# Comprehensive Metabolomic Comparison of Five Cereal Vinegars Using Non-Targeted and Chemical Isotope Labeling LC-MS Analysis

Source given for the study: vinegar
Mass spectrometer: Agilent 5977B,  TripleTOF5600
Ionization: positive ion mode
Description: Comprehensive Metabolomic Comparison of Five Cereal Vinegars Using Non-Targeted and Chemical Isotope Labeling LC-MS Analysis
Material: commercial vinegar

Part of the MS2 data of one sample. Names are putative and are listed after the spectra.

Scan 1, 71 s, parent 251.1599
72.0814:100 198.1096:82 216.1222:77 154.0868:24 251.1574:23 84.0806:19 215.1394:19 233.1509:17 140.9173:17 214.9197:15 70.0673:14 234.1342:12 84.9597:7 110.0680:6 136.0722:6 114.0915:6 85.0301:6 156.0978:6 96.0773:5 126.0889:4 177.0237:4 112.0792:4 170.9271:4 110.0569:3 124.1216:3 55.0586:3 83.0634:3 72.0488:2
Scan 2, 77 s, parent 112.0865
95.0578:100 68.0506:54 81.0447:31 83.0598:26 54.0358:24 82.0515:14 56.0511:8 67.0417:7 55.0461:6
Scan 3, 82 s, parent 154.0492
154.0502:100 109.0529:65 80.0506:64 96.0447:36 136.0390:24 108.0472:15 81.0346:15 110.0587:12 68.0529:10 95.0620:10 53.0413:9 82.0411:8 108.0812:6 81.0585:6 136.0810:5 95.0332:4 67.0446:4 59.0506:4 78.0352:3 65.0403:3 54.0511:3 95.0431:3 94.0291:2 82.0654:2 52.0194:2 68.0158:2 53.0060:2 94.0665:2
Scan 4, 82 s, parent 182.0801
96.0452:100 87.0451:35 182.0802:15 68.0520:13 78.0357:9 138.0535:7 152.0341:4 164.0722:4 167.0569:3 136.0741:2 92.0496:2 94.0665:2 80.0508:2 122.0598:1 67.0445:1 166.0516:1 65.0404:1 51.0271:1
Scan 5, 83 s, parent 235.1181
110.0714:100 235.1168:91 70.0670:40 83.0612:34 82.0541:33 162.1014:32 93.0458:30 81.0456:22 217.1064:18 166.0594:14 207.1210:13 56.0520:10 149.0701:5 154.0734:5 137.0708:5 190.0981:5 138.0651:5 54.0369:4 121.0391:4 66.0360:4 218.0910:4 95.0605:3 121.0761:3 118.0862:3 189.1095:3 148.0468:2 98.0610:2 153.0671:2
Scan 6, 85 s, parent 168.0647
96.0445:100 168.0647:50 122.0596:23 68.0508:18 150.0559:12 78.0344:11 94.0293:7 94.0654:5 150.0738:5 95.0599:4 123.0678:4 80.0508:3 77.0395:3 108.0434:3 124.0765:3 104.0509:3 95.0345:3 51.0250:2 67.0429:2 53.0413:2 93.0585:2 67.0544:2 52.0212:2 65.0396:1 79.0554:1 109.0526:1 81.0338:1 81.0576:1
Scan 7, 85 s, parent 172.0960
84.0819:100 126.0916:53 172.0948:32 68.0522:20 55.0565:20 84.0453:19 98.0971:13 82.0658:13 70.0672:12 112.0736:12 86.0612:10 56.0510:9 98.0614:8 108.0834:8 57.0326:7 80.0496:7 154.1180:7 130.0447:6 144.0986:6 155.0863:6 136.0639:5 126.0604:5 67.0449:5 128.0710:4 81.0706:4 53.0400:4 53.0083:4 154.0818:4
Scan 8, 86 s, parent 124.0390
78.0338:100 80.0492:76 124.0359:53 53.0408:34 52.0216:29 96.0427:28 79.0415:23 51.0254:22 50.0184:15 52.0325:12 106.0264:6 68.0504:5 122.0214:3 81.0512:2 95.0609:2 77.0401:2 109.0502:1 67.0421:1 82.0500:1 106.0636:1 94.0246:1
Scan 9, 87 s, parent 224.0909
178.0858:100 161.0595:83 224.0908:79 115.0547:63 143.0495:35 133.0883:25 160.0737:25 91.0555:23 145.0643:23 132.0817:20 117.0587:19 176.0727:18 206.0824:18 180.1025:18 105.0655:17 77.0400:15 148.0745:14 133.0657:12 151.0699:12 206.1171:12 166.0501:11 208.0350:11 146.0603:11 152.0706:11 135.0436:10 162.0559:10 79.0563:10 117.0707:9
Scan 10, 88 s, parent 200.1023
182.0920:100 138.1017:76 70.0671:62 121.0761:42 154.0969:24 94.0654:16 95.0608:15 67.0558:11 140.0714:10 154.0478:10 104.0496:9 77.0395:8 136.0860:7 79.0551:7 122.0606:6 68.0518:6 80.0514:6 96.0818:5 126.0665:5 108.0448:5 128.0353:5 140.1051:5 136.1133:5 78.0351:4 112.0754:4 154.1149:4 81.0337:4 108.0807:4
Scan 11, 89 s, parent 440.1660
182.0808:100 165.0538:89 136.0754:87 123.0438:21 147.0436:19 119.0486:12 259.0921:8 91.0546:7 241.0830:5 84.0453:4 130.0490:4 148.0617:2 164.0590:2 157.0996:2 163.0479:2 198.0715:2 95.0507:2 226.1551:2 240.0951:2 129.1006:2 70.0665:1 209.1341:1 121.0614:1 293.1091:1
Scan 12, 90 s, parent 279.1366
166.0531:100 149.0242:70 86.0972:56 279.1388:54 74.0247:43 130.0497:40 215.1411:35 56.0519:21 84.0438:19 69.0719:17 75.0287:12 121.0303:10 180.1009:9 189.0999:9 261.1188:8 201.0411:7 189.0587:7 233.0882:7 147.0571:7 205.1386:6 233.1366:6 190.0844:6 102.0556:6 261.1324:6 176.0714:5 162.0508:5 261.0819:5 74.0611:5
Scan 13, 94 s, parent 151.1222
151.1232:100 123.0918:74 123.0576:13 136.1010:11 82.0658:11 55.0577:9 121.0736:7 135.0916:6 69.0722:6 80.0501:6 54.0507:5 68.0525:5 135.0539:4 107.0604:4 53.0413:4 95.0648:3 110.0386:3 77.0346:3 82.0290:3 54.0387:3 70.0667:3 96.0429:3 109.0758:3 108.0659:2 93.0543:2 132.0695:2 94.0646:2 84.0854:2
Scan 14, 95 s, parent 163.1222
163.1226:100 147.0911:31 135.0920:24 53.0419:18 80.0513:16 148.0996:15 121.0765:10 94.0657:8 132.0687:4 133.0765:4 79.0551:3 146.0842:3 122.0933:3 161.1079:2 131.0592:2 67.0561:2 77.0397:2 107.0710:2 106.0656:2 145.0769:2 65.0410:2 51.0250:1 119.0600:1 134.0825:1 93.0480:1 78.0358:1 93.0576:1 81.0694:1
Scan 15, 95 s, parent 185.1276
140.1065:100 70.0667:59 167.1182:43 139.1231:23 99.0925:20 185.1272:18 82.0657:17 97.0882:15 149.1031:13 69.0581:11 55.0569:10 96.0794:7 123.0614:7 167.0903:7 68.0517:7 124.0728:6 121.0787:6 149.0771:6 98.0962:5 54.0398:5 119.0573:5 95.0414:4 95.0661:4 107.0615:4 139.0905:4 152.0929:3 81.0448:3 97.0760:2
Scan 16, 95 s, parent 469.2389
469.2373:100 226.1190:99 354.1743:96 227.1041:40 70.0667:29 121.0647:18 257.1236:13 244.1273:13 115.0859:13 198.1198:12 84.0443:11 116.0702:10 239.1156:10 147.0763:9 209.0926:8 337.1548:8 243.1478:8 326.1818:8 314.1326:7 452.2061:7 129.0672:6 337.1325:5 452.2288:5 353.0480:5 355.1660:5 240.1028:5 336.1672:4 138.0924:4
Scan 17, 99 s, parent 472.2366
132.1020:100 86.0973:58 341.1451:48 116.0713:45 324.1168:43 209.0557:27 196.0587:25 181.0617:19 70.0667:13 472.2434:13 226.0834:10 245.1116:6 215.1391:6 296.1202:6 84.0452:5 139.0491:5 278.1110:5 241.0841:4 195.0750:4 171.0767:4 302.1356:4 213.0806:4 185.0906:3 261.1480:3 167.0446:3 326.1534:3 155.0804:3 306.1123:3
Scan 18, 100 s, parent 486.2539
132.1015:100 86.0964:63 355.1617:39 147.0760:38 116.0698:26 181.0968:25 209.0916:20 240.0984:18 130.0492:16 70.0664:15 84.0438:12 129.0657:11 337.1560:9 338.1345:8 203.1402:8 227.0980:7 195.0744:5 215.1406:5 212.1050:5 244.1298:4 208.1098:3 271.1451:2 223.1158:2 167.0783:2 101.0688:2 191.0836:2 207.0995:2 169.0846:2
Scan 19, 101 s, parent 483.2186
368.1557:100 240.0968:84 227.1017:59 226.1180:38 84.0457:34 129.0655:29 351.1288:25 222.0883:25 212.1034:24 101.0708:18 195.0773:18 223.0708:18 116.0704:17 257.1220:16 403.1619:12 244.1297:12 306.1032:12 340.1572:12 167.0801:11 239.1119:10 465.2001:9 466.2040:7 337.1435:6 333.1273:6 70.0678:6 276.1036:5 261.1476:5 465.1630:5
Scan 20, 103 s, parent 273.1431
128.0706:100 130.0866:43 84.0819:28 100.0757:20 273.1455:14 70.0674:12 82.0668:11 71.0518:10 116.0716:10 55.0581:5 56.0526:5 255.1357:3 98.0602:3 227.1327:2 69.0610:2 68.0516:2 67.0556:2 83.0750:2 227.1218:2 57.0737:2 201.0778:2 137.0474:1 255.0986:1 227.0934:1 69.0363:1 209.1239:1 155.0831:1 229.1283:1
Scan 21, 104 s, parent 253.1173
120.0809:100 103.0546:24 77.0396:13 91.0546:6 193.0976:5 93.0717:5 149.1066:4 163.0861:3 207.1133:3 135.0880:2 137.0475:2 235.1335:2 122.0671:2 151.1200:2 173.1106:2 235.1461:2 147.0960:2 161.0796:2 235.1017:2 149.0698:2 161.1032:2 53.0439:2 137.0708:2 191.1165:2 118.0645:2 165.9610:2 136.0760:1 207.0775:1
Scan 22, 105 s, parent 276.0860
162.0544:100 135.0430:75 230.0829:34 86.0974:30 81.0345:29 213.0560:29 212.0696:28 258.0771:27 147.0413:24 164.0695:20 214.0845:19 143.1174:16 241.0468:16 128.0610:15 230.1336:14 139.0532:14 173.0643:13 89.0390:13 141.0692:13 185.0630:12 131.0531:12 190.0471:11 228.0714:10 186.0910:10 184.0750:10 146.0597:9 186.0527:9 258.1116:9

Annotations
1 (251.1599): Ion C10H23N2O5+, likely [M+H]+ of C10H22N2O5; structure open. Estimated probability 0.95.
Peaks:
72.0814 = C4H10N+
84.0806 = C5H10N+
114.0915 = C6H12NO+
154.0868 = C8H12NO2+
215.1394 = C10H19N2O3+
216.1222 = C10H18NO4+
233.1509 = C10H21N2O4+
234.1342 = C10H20NO5+
251.1574 = C10H23N2O5+ precursor
Chance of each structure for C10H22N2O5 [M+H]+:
NCCCCNCC(=O)C(O)C(O)C(O)CO (in silico): 10%
NCCCCNCC1(O)OCC(O)C(O)C1O (in silico): 6%
NCCCCNC(C=O)C(O)C(O)C(O)CO (in silico): 4%
none of these: 80%
2 (112.0865): [M+H]+, C5H9N3, NCCc1c[nH]cn1, Histamine [level 2].
Peaks:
68.0506 = C4H6N+
81.0447 = C4H5N2+
83.0598 = C4H7N2+
3 (154.0492): Ion formula C7H8NO3+; adduct and structure open.
Peaks:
80.0506 = C5H6N+
81.0346 = C5H5O+
96.0447 = C5H6NO+
109.0529 = C6H7NO+•
136.0390 = C7H6NO2+
154.0502 = C7H8NO3+ precursor
Chance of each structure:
2-(3-hydroxypyridin-1-ium-1-yl)acetic acid, O=C(O)C[n+]1cccc(O)c1 as [M]+: 7%
2-(4-oxo-1-pyridinyl)acetic acid, O=C(O)Cn1ccc(=O)cc1 as [M+H]+: 3%
none of these: 90%
4 (182.0801): Ion formula C9H12NO3+; adduct and structure open. Estimated probability 1.00.
Peaks:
87.0451 = C4H7O2+
96.0452 = C5H6NO+
152.0341 = C7H6NO3+
182.0802 = C9H12NO3+ precursor
Chance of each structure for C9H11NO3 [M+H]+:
4-(4-oxo-1-pyridinyl)butanoic acid, O=C(O)CCCn1ccc(=O)cc1: 6%
4-(2-oxo-1-pyridinyl)butanoic acid, O=C(O)CCCn1ccccc1=O: 4%
O=C([O-])CCC[n+]1cccc(O)c1 (in silico): 4%
none of these: 86%
5 (235.1181): Cyclo(his-pro), C11H14N4O2, [M+H]+, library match (level 2). SMILES O=C1NC(Cc2cnc[nH]2)C(=O)N2CCCC12.
Peaks:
81.0456 = C4H5N2+
83.0612 = C4H7N2+
93.0458 = C5H5N2+
95.0605 = C5H7N2+
98.0610 = C5H8NO+
110.0714 = C5H8N3+
121.0391 = C6H5N2O+
121.0761 = C7H9N2+
137.0708 = C7H9N2O+
149.0701 = C8H9N2O+
190.0981 = C10H12N3O+
235.1168 = C11H15N4O2+ precursor
6 (168.0647): Ion formula C8H10NO3+; adduct and structure open. Estimated probability 1.00.
Peaks:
78.0344 = C5H4N+
94.0293 = C5H4NO+
94.0654 = C6H8N+
96.0445 = C5H6NO+
122.0596 = C7H8NO+
150.0559 = C8H8NO2+
168.0647 = C8H10NO3+ precursor
7 (172.0960): Ion C8H14NO3+, likely [M+H]+ of C8H13NO3; structure open.
Peaks:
57.0326 = C3H5O+
80.0496 = C5H6N+
82.0658 = C5H8N+
84.0453 = C4H6NO+
84.0819 = C5H10N+
86.0612 = C4H8NO+
98.0971 = C6H12N+
126.0916 = C7H12NO+
128.0710 = C6H10NO2+
8 (124.0390): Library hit: nicotinic acid; C6H5NO2; [M+H]+; c1cncc(C(=O)O)c1.
Peaks:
68.0504 = C4H6N+
78.0338 = C5H4N+
79.0415 = C5H5N+•
80.0492 = C5H6N+
9 (224.0909): Ion C11H14NO4+, likely [M+H]+ of C11H13NO4; structure open.
Peaks:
115.0547 = C9H7+
117.0707 = C9H9+
132.0817 = C9H10N+
133.0657 = C9H9O+
133.0883 = C9H11N+•
135.0436 = C8H7O2+
143.0495 = C10H7O+
145.0643 = C10H9O+
146.0603 = C9H8NO+
152.0706 = C8H10NO2+
161.0595 = C10H9O2+
162.0559 = C9H8NO2+
166.0501 = C8H8NO3+
178.0858 = C10H12NO2+
180.1025 = C10H14NO2+
206.0824 = C11H12NO3+
224.0908 = C11H14NO4+ precursor
Chance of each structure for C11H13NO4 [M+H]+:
CC1(C(=O)O)NCCc2cc(O)c(O)cc21: 33%
CC1NC(C(=O)O)Cc2cc(O)c(O)cc21: 17%
none of these: 50%
10 (200.1023): Ion formula C8H14N3O3+; adduct and structure open. Estimated probability 0.99.
Peaks:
77.0395 = C6H5+
79.0551 = C6H7+
81.0337 = C5H5O+
94.0654 = C6H8N+
95.0608 = C5H7N2+
96.0818 = C6H10N+
104.0496 = C7H6N+
108.0448 = C6H6NO+
112.0754 = C6H10NO+
121.0761 = C7H9N2+
122.0606 = C7H8NO+
126.0665 = C5H8N3O+
128.0353 = C5H6NO3+
136.0860 = C7H10N3+
138.1017 = C7H12N3+
140.0714 = C7H10NO2+
154.0969 = C7H12N3O+
182.0920 = C8H12N3O2+
11 (440.1660): Ion C19H26N3O9+, likely [M+H]+ of C19H25N3O9; structure open. Estimated probability 0.98.
Peaks:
84.0453 = C4H6NO+
91.0546 = C7H7+
119.0486 = C8H7O+
123.0438 = C7H7O2+
136.0754 = C8H10NO+
147.0436 = C9H7O2+
165.0538 = C9H9O3+
182.0808 = C9H12NO3+
241.0830 = C10H13N2O5+
259.0921 = C10H15N2O6+
Chance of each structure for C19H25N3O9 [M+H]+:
Glu-Glu-Tyr, NC(CCC(=O)O)C(=O)NC(CCC(=O)O)C(=O)NC(Cc1ccc(O)cc1)C(=O)O: 43%
none of these: 57%
12 (279.1366): Ion C11H23N2O4S+, likely [M+H]+ of C11H22N2O4S; structure open.
Peaks:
74.0247 = C2H4NO2+
74.0611 = C3H8NO+
84.0438 = C4H6NO+
86.0972 = C5H12N+
102.0556 = C4H8NO2+
130.0497 = C5H8NO3+
149.0242 = C8H5O3+
166.0531 = C5H12NO3S+
180.1009 = C10H14NO2+
189.0587 = C8H13O3S+
279.1388 = C11H23N2O4S+ precursor
Chance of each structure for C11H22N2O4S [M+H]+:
Ile-Met(O), CCC(C)C(N)C(=O)NC(CC[S+](C)[O-])C(=O)O: 32%
CC(C)CC(N)C(=O)NC(CCS(C)=O)C(=O)O: 9%
none of these: 59%
13 (151.1222): Ion formula C9H15N2+; adduct and structure open. Estimated probability 0.98.
Peaks:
80.0501 = C5H6N+
82.0658 = C5H8N+
107.0604 = C6H7N2+
123.0918 = C7H11N2+
135.0916 = C8H11N2+
151.1232 = C9H15N2+ precursor
14 (163.1222): Ion C10H15N2+, likely [M+H]+ of C10H14N2; structure open. Estimated probability 0.99.
Peaks:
77.0397 = C6H5+
79.0551 = C6H7+
94.0657 = C6H8N+
106.0656 = C7H8N+
119.0600 = C7H7N2+
121.0765 = C7H9N2+
133.0765 = C8H9N2+
135.0920 = C8H11N2+
147.0911 = C9H11N2+
148.0996 = C9H12N2+•
163.1226 = C10H15N2+ precursor
15 (185.1276): Ion C9H17N2O2+, likely [M+H]+ of C9H16N2O2; structure open.
Peaks:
82.0657 = C5H8N+
98.0962 = C6H12N+
99.0925 = C5H11N2+
139.1231 = C8H15N2+
140.1065 = C8H14NO+
167.1182 = C9H15N2O+
185.1272 = C9H17N2O2+ precursor
16 (469.2389): Ion C20H33N6O7+, likely [M+H]+ of C20H32N6O7; structure open. Estimated probability 0.99.
Peaks:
84.0443 = C4H6NO+
115.0859 = C5H11N2O+
116.0702 = C5H10NO2+
121.0647 = C8H9O+
138.0924 = C8H12NO+
147.0763 = C5H11N2O3+
209.0926 = C10H13N2O3+
226.1190 = C10H16N3O3+
240.1028 = C15H14NO2+
244.1273 = C8H16N6O3+•
257.1236 = C10H17N4O4+
326.1818 = C14H24N5O4+
336.1672 = C15H22N5O4+
469.2373 = C20H33N6O7+ precursor
Chance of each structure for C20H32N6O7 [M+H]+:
NC(=O)CCC(NC(=O)C1CCCN1)C(=O)NC(CCC(N)=O)C(=O)N1CCCC1C(=O)O (in silico): 16%
none of these: 84%
17 (472.2366): Ion C20H34N5O8+, likely [M+H]+ of C20H33N5O8; structure open. Estimated probability 0.98.
Peaks:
84.0452 = C4H6NO+
86.0973 = C5H12N+
116.0713 = C5H10NO2+
132.1020 = C6H14NO2+
171.0767 = C7H11N2O3+
181.0617 = C8H9N2O3+
209.0557 = C9H9N2O4+
215.1391 = C10H19N2O3+
226.0834 = C9H12N3O4+
296.1202 = C8H18N5O7+
302.1356 = C12H20N3O6+
324.1168 = C9H18N5O8+
341.1451 = C14H21N4O6+
472.2434 = C20H34N5O8+ precursor
18 (486.2539): Ion C21H36N5O8+, likely [M+H]+ of C21H35N5O8; structure open.
Peaks:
84.0438 = C4H6NO+
86.0964 = C5H12N+
116.0698 = C5H10NO2+
129.0657 = C5H9N2O2+
130.0492 = C5H8NO3+
132.1015 = C6H14NO2+
147.0760 = C5H11N2O3+
181.0968 = C9H13N2O2+
203.1402 = C9H19N2O3+
209.0916 = C10H13N2O3+
215.1406 = C10H19N2O3+
227.0980 = C5H15N4O6+
240.0984 = C10H14N3O4+
244.1298 = C10H18N3O4+
337.1560 = C20H21N2O3+
338.1345 = C15H20N3O6+
355.1617 = C15H23N4O6+
19 (483.2186): Ion C20H31N6O8+, likely [M+H]+ of C20H30N6O8; structure open. Estimated probability 0.92.
Peaks:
101.0708 = C4H9N2O+
116.0704 = C5H10NO2+
129.0655 = C5H9N2O2+
195.0773 = C9H11N2O3+
212.1034 = C9H14N3O3+
222.0883 = C10H12N3O3+
223.0708 = C10H11N2O4+
226.1180 = C10H16N3O3+
239.1119 = C9H19O7+
244.1297 = C10H18N3O4+
306.1032 = C9H16N5O7+
351.1288 = C15H19N4O6+
368.1557 = C15H22N5O6+
403.1619 = C19H23N4O6+
Chance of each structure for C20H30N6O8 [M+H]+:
NC(=O)CCC(NC(=O)C1CCC(=O)N1)C(=O)NC(CCC(N)=O)C(=O)N1CCCC1C(=O)O (in silico): 20%
none of these: 80%
20 (273.1431): Ion C12H21N2O5+, likely [M+H]+ of C12H20N2O5; structure open. Estimated probability 0.95.
Peaks:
84.0819 = C5H10N+
100.0757 = C5H10NO+
116.0716 = C5H10NO2+
128.0706 = C6H10NO2+
130.0866 = C6H12NO2+
273.1455 = C12H21N2O5+ precursor
21 (253.1173): Ion formula C12H17N2O4+; adduct and structure open. Class: Carboxylic acids and derivatives.
Peaks:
77.0396 = C6H5+
91.0546 = C7H7+
103.0546 = C8H7+
120.0809 = C8H10N+
149.1066 = C9H13N2+
193.0976 = C10H13N2O2+
22 (276.0860): Ion C14H14NO5+, likely [M+H]+ of C14H13NO5; structure open. Estimated probability 0.89.
Peaks:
81.0345 = C5H5O+
89.0390 = C7H5+
128.0610 = C10H8+•
135.0430 = C8H7O2+
139.0532 = C11H7+
141.0692 = C11H9+
146.0597 = C9H8NO+
162.0544 = C9H8NO2+
184.0750 = C12H10NO+
186.0910 = C12H12NO+
212.0696 = C13H10NO2+
213.0560 = C13H9O3+
230.0829 = C13H12NO3+
258.0771 = C14H12NO4+
